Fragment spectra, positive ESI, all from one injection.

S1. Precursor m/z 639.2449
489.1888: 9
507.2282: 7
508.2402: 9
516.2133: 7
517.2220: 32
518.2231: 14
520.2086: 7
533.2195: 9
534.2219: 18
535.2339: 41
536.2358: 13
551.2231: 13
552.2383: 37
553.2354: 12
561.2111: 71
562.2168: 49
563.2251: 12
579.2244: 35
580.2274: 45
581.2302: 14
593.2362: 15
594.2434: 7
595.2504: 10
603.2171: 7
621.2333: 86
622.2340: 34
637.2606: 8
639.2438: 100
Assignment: Ion C35H35N4O8+, likely [M+H]+ of C35H34N4O8; structure open. Likely class: Tetrapyrroles and derivatives. Retention time: 433 s.
Assigned peaks: 639.2438 precursor; 621.2333 C35H33N4O7+ (loss of H2O); 593.2362 C34H33N4O6+ (loss of CH2O2); 579.2244 C33H31N4O6+ (loss of C2H4O2); 562.2168 C30H32N3O8+ (loss of C5H3N); 561.2111 C33H29N4O5+ (loss of C2H6O3); 553.2354 C33H33N2O6+ (loss of C2H2N2O2); 552.2383 C34H34NO6+ (loss of CHN3O2); 534.2219 C29H32N3O7+ (loss of C6H3NO); 533.2195 C32H29N4O4+ (loss of C3H6O4); 520.2086 C28H30N3O7+ (loss of C7H5NO); 516.2133 C29H30N3O6+ (loss of C6H5NO2); 507.2282 C32H31N2O4+ (loss of C3H4N2O4)

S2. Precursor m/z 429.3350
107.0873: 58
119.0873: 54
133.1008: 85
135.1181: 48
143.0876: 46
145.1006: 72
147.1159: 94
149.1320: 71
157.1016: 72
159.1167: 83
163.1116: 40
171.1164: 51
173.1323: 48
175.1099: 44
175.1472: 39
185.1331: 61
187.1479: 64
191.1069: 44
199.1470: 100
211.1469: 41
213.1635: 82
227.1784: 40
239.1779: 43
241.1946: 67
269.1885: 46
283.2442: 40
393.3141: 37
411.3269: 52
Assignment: Ion formula C28H45O3+; adduct and structure open. Likely class: Steroids and steroid derivatives. Retention time: 449 s.
Assigned peaks: 411.3269 C28H43O2+ (loss of H2O); 393.3141 C28H41O+ (loss of 2 H2O); 269.1885 C19H25O+ (loss of C9H20O2); 241.1946 C18H25+ (loss of C10H20O3); 227.1784 C17H23+; 213.1635 C16H21+; 211.1469 C16H19+; 199.1470 C15H19+; 191.1069 C12H15O2+; 187.1479 C14H19+; 185.1331 C14H17+; 175.1472 C13H19+; 173.1323 C13H17+; 171.1164 C13H15+; 163.1116 C11H15O+; 159.1167 C12H15+; 157.1016 C12H13+; 149.1320 C11H17+; 147.1159 C11H15+

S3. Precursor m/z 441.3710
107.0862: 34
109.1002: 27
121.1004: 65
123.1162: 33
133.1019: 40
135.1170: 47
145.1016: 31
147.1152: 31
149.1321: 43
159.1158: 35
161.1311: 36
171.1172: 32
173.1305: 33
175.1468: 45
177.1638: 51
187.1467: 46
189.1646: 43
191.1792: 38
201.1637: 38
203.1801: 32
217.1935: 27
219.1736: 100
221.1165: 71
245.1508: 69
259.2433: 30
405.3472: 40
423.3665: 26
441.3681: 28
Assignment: Ion formula C30H49O2+; adduct and structure open. Likely class: Prenol lipids. Retention time: 457 s.
Assigned peaks: 441.3681 precursor; 219.1736 C15H23O+; 203.1801 C15H23+; 201.1637 C15H21+; 191.1792 C14H23+; 189.1646 C14H21+; 177.1638 C13H21+; 171.1172 C13H15+; 159.1158 C12H15+; 149.1321 C11H17+; 135.1170 C10H15+; 123.1162 C9H15+; 109.1002 C8H13+; 107.0862 C8H11+

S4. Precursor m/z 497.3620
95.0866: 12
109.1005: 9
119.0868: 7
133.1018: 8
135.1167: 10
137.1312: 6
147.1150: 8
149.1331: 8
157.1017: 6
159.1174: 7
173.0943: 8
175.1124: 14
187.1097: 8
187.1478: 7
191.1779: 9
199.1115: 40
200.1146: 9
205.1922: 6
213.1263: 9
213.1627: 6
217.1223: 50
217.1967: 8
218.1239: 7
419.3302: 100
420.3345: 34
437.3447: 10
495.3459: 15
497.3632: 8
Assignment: Ion formula C32H49O4+; adduct and structure open. Retention time: 465 s.
Assigned peaks: 497.3632 precursor; 419.3302 C30H43O+ (loss of C2H6O3); 217.1223 C14H17O2+; 213.1627 C16H21+; 213.1263 C15H17O+; 199.1115 C14H15O+; 187.1478 C14H19+; 175.1124 C12H15O+; 159.1174 C12H15+; 157.1017 C12H13+; 149.1331 C11H17+; 135.1167 C10H15+; 109.1005 C8H13+

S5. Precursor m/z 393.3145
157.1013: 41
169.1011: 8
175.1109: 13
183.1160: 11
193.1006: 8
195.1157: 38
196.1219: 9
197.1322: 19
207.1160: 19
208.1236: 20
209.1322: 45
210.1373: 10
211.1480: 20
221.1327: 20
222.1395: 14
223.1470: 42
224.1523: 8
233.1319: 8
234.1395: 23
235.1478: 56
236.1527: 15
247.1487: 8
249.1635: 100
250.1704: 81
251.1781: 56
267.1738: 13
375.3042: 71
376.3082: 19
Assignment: Ion formula probably C28H41O+. Retention time: 477 s.
Assigned peaks: 375.3042 C28H39+ (loss of H2O); 267.1738 C19H23O+ (loss of C9H18); 251.1781 C19H23+ (loss of C9H18O); 250.1704 C19H22+•; 249.1635 C19H21+ (loss of C9H20O); 235.1478 C18H19+ (loss of C10H22O); 234.1395 C18H18+•; 223.1470 C17H19+ (loss of C11H22O); 222.1395 C17H18+•; 221.1327 C17H17+ (loss of C11H24O); 211.1480 C16H19+ (loss of C12H22O); 209.1322 C16H17+ (loss of C12H24O); 208.1236 C16H16+•; 207.1160 C16H15+ (loss of C12H26O); 197.1322 C15H17+ (loss of C13H24O); 195.1157 C15H15+ (loss of C13H26O); 193.1006 C15H13+; 183.1160 C14H15+; 175.1109 C12H15O+; 169.1011 C13H13+; 157.1013 C12H13+

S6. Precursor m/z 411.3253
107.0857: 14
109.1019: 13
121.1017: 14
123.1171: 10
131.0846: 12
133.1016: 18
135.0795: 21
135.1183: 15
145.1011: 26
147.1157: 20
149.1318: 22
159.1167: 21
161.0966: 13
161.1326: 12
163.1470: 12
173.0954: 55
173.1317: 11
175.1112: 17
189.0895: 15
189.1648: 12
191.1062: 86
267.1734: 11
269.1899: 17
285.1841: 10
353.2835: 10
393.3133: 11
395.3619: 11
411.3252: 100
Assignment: Ion C28H43O2+, likely [M+H]+ of C28H42O2; structure open. Likely class: Steroids and steroid derivatives. Retention time: 479 s.
Possible structures for C28H42O2 [M+H]+ (probability): CC(C)C(C)C=CC(C)C1CCC2C3=C(CCC21C)C1(C)CCC(O)CC1=CC3=O: 0.21; other: 0.79
Assigned peaks: 411.3252 precursor; 393.3133 C28H41O+ (loss of H2O); 353.2835 C25H37O+ (loss of C3H6O); 285.1841 C19H25O2+ (loss of C9H18); 269.1899 C19H25O+ (loss of C9H18O); 267.1734 C19H23O+ (loss of C9H20O); 191.1062 C12H15O2+; 175.1112 C12H15O+; 173.1317 C13H17+; 173.0954 C12H13O+; 163.1470 C12H19+; 161.1326 C12H17+; 161.0966 C11H13O+; 159.1167 C12H15+; 149.1318 C11H17+; 135.0795 C9H11O+; 131.0846 C10H11+; 123.1171 C9H15+; 109.1019 C8H13+; 107.0857 C8H11+

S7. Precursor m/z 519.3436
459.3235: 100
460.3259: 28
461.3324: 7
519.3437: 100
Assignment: Ion formula C32H48NaO4+; adduct and structure open. Another ion of the same compound would help confirm this. Retention time: 481 s.
Assigned peaks: 519.3437 precursor; 459.3235 C30H44NaO2+ (loss of C2H4O2)

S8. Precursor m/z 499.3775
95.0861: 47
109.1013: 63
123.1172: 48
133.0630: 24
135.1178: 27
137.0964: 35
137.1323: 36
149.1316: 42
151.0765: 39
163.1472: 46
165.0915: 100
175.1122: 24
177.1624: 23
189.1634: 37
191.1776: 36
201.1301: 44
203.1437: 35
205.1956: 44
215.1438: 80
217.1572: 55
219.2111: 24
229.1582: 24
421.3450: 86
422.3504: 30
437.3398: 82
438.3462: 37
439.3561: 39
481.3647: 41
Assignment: Ion formula C32H51O4+; adduct and structure open. Retention time: 484 s.
Assigned peaks: 481.3647 C32H49O3+ (loss of H2O); 439.3561 C30H47O2+ (loss of C2H4O2); 437.3398 C30H45O2+ (loss of C2H6O2); 421.3450 C30H45O+ (loss of C2H6O3); 229.1582 C16H21O+; 219.2111 C16H27+; 215.1438 C15H19O+; 205.1956 C15H25+; 203.1437 C14H19O+; 189.1634 C14H21+; 175.1122 C12H15O+; 165.0915 C10H13O2+; 163.1472 C12H19+; 149.1316 C11H17+; 137.1323 C10H17+; 137.0964 C9H13O+; 123.1172 C9H15+; 109.1013 C8H13+; 95.0861 C7H11+

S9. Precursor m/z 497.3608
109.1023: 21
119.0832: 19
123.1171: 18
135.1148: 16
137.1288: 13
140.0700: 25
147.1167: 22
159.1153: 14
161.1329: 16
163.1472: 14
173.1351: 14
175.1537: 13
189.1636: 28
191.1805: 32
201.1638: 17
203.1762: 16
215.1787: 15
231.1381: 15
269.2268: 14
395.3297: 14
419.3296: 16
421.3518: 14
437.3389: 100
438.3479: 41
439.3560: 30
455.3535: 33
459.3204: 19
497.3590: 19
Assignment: Ion formula C32H49O4+; adduct and structure open. Retention time: 486 s.
Assigned peaks: 497.3590 precursor; 455.3535 C30H47O3+ (loss of C2H2O); 439.3560 C30H47O2+ (loss of C2H2O2); 438.3479 C30H46O2+•; 437.3389 C30H45O2+ (loss of C2H4O2); 419.3296 C30H43O+ (loss of C2H6O3); 395.3297 C28H43O+ (loss of C4H6O3); 269.2268 C20H29+; 231.1381 C15H19O2+; 215.1787 C16H23+; 201.1638 C15H21+; 189.1636 C14H21+; 163.1472 C12H19+; 161.1329 C12H17+; 147.1167 C11H15+; 123.1171 C9H15+

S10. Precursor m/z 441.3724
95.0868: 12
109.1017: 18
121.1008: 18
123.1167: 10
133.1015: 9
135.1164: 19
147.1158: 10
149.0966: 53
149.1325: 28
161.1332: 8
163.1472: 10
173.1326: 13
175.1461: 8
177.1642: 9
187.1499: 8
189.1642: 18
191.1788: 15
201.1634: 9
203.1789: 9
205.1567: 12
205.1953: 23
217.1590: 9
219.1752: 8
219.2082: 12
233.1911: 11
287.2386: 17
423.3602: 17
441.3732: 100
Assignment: Ion C30H49O2+, likely [M+H]+ of C30H48O2; structure open. Likely class: Prenol lipids. Retention time: 492 s.
Assigned peaks: 441.3732 precursor; 423.3602 C30H47O+ (loss of H2O); 219.1752 C15H23O+; 217.1590 C15H21O+; 205.1953 C15H25+; 203.1789 C15H23+; 201.1634 C15H21+; 191.1788 C14H23+; 189.1642 C14H21+; 177.1642 C13H21+; 173.1326 C13H17+; 163.1472 C12H19+; 161.1332 C12H17+; 149.1325 C11H17+; 149.0966 C10H13O+; 147.1158 C11H15+; 135.1164 C10H15+; 123.1167 C9H15+; 109.1017 C8H13+

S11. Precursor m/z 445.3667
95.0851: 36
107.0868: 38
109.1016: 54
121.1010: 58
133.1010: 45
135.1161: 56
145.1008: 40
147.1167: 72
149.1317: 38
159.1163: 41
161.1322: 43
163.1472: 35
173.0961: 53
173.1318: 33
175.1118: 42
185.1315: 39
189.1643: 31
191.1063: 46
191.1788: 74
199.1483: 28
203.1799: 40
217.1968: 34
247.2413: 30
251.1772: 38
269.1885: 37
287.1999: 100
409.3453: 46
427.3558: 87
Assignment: Ion formula C29H49O3+; adduct and structure open. Retention time: 499 s.
Assigned peaks: 427.3558 C29H47O2+ (loss of H2O); 409.3453 C29H45O+ (loss of 2 H2O); 287.1999 C19H27O2+ (loss of C10H22O); 247.2413 C18H31+ (loss of C11H18O3); 203.1799 C15H23+; 199.1483 C15H19+; 191.1788 C14H23+; 191.1063 C12H15O2+; 189.1643 C14H21+; 185.1315 C14H17+; 175.1118 C12H15O+; 173.1318 C13H17+; 173.0961 C12H13O+; 163.1472 C12H19+; 161.1322 C12H17+; 159.1163 C12H15+; 149.1317 C11H17+; 147.1167 C11H15+; 135.1161 C10H15+; 109.1016 C8H13+; 95.0851 C7H11+

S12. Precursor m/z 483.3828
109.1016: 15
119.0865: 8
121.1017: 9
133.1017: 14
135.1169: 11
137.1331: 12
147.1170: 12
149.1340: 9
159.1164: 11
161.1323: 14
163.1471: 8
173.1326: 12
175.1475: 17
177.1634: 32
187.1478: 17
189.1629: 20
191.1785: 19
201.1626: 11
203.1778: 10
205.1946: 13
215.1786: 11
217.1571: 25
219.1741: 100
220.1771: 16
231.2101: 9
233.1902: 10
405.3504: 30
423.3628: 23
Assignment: Ion C32H51O3+, likely [M+H]+ of C32H50O3; structure open. Likely class: Prenol lipids. Retention time: 507 s.
Assigned peaks: 423.3628 C30H47O+ (loss of C2H4O2); 405.3504 C30H45+ (loss of C2H6O3); 233.1902 C16H25O+; 231.2101 C17H27+; 219.1741 C15H23O+; 215.1786 C16H23+; 205.1946 C15H25+; 201.1626 C15H21+; 191.1785 C14H23+; 189.1629 C14H21+; 187.1478 C14H19+; 177.1634 C13H21+; 175.1475 C13H19+; 173.1326 C13H17+; 163.1471 C12H19+; 161.1323 C12H17+; 159.1164 C12H15+; 147.1170 C11H15+; 137.1331 C10H17+; 135.1169 C10H15+; 109.1016 C8H13+

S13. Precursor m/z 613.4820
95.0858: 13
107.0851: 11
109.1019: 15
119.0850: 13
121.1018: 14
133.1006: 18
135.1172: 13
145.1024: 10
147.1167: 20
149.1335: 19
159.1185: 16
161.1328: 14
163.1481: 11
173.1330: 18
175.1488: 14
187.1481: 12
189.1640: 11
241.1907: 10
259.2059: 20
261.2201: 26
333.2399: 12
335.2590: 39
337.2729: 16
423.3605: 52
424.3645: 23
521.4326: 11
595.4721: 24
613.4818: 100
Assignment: Ion C39H65O5+, likely [M+H]+ of C39H64O5; structure open. Likely class: Glycerolipids. Retention time: 526 s.
Assigned peaks: 613.4818 precursor; 595.4721 C39H63O4+ (loss of H2O); 521.4326 C36H57O2+ (loss of C3H8O3); 423.3605 C30H47O+ (loss of C9H18O4); 337.2729 C21H37O3+; 335.2590 C21H35O3+; 261.2201 C18H29O+; 259.2059 C18H27O+; 189.1640 C14H21+; 187.1481 C14H19+; 175.1488 C13H19+; 173.1330 C13H17+; 163.1481 C12H19+; 161.1328 C12H17+; 147.1167 C11H15+; 135.1172 C10H15+; 119.0850 C9H11+; 109.1019 C8H13+; 107.0851 C8H11+; 95.0858 C7H11+

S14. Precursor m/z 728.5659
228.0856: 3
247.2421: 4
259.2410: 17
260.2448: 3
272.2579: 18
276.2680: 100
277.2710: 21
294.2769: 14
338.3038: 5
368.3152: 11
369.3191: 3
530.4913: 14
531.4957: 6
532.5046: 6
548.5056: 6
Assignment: Lipid HexCer 35:2;O3 (C41H77NO9, [M+H]+); chains and positions are not fixed. Retention time: 529 s.
Assigned peaks: 548.5056 C35H66NO3+ (loss of C6H12O6); 530.4913 C35H64NO2+ (loss of C6H14O7); 368.3152 C22H42NO3+; 338.3038 C21H40NO2+; 276.2680 C19H34N+; 272.2579 C16H34NO2+; 259.2410 C19H31+; 247.2421 C18H31+

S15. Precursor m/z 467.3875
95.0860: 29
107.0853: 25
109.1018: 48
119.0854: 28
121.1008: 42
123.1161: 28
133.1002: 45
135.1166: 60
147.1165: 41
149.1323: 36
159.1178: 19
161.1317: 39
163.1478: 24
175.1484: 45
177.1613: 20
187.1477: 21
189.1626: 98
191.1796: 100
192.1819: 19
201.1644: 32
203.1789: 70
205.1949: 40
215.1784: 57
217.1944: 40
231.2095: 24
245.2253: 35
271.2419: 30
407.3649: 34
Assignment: Ion formula C32H51O2+; adduct and structure open. Likely class: Prenol lipids. Retention time: 536 s.
Assigned peaks: 407.3649 C30H47+ (loss of C2H4O2); 271.2419 C20H31+ (loss of C12H20O2); 245.2253 C18H29+; 231.2095 C17H27+; 217.1944 C16H25+; 215.1784 C16H23+; 205.1949 C15H25+; 203.1789 C15H23+; 201.1644 C15H21+; 191.1796 C14H23+; 189.1626 C14H21+; 187.1477 C14H19+; 175.1484 C13H19+; 163.1478 C12H19+; 161.1317 C12H17+; 149.1323 C11H17+; 147.1165 C11H15+; 135.1166 C10H15+; 123.1161 C9H15+; 119.0854 C9H11+; 109.1018 C8H13+; 107.0853 C8H11+; 95.0860 C7H11+

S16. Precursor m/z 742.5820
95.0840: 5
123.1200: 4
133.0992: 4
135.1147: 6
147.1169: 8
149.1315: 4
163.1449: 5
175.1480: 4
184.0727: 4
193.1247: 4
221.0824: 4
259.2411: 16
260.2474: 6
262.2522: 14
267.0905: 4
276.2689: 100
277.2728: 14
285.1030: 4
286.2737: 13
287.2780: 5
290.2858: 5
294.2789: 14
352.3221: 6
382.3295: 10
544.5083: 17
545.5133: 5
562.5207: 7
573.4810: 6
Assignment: Lipid HexCer 36:2;O3 (C42H79NO9, [M+H]+); chains and positions are not fixed. Retention time: 543 s.
Assigned peaks: 562.5207 C36H68NO3+ (loss of C6H12O6); 544.5083 C36H66NO2+ (loss of C6H14O7); 382.3295 C23H44NO3+; 352.3221 C22H42NO2+; 294.2789 C19H36NO+; 286.2737 C17H36NO2+; 276.2689 C19H34N+; 262.2522 C18H32N+; 259.2411 C19H31+; 175.1480 C13H19+; 147.1169 C11H15+

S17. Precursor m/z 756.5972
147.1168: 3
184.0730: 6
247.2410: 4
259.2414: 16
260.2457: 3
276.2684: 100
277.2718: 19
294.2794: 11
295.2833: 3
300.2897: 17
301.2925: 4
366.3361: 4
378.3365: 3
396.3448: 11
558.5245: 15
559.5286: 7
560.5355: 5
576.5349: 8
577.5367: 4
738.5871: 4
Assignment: Ion C43H82NO9+, likely [M+H]+ of C43H81NO9; structure open. Likely class: Sphingolipids. Retention time: 555 s.
Assigned peaks: 738.5871 C43H80NO8+ (loss of H2O); 576.5349 C37H70NO3+ (loss of C6H12O6); 558.5245 C37H68NO2+ (loss of C6H14O7); 300.2897 C18H38NO2+; 294.2794 C19H36NO+; 276.2684 C19H34N+; 259.2414 C19H31+

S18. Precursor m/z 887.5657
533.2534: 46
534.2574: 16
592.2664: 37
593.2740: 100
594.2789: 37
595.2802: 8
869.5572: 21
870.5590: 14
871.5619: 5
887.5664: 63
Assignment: Ion C55H75N4O6+, likely [M+H]+ of C55H74N4O6; structure open. Likely class: Tetrapyrroles and derivatives. Retention time: 607 s.
Assigned peaks: 887.5664 precursor; 869.5572 C55H73N4O5+ (loss of H2O); 593.2740 C35H37N4O5+; 592.2664 C37H38NO6+; 533.2534 C33H33N4O3+

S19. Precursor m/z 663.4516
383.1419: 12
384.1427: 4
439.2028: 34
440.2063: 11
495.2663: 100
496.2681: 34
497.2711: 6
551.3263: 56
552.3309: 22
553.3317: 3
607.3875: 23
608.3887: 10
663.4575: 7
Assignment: Putatively Tris(2,4-di-tert-butylphenyl)phosphate (C42H63O4P, [M+H]+): c1(OP(=O)(Oc2ccc(C(C)(C)C)cc2C(C)(C)C)Oc2ccc(C(C)(C)C)cc2C(C)(C)C)ccc(C(C)(C)C)cc1C(C)(C)C. Class: Organic phosphoric acids and derivatives. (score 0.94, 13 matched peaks). Retention time: 615 s.
Assigned peaks: 663.4575 precursor; 607.3875 C38H56O4P+ (loss of C4H8); 551.3263 C34H48O4P+ (loss of C8H16); 495.2663 C30H40O4P+ (loss of C12H24); 439.2028 C26H32O4P+; 383.1419 C22H24O4P+

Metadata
Sample origin: Atta texana
Acquired on: maXis
Method: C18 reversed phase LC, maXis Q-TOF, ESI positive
Extract: dichloromethane-methanol (2:1)
Setting: fungus garden layer A
Material: fungus garden
Project: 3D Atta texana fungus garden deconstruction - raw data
Tags: Atta texana, Fungus-growing Atta texana
